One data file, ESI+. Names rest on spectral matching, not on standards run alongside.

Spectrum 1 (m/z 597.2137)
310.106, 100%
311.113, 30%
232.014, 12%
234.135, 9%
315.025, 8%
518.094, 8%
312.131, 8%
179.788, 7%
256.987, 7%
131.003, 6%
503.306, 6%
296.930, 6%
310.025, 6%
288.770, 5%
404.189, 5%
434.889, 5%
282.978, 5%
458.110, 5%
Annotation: C32H34N2NaO8+; most likely C16H17NO4 as [2M+Na]+. No structure assigned. Class: Coumarins and derivatives. Another ion of the same compound would help confirm this. Elutes at 3.8 min.
Annotated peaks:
234.135 C10H20NO5+

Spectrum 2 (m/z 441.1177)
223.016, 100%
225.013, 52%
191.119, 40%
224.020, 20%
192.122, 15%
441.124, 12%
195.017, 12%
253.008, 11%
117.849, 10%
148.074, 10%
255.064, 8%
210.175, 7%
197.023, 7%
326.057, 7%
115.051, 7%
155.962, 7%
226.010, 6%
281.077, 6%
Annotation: C23H22ClN2O5+; most likely C23H21ClN2O5 as [M+H]+. No structure assigned. Class: Lupin alkaloids. Elutes at 3.8 min.
Chance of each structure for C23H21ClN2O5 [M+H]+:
Cc1c(CC(=O)N2CC3CC(C2)c2cccc(=O)n2C3)c(=O)oc2cc(O)c(Cl)cc12 (0.30)
something else (0.70)
Annotated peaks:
441.124 C23H22ClN2O5+ precursor
326.057 C18H13ClNO3+ (C5H9NO2 lost)
281.077 C18H14ClO+ (C5H8N2O4 lost)
255.064 C15H11O4+ (C8H11ClN2O lost)
115.051 C4H7N2O2+

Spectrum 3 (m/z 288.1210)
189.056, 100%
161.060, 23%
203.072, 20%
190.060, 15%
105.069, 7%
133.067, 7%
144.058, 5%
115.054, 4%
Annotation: C16H17NO4, seen as [M+H]+. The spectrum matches N-cyclopropyl-3-(7-hydroxy-4-methyl-2-oxo-2H-chromen-3-yl)propanamide, Cc1c(CCC(=O)NC2CC2)c(=O)oc2cc(O)ccc12 (MSI level 2). Elutes at 3.8 min.
Annotated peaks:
203.072 C12H11O3+ from *CCc1c(C)c2ccc(O)cc2oc1=O
189.056 C11H9O3+ from *Cc1c(C)c2ccc(O)cc2oc1=O
161.060 C10H9O2+ (C6H9NO2 lost)
133.067 C9H9O+ (C7H9NO3 lost)
115.054 C9H7+ (C7H11NO4 lost)
105.069 C8H9+ (C8H9NO4 lost)

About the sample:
Mass spectrometer: maXis
This injection: run type: standard; material: natural product library compound MLS001162685; method: Bruker maXis qTOF, positive ESI, C18 reversed phase LC-MS/MS
Study: NIH Natural Products Library
MassIVE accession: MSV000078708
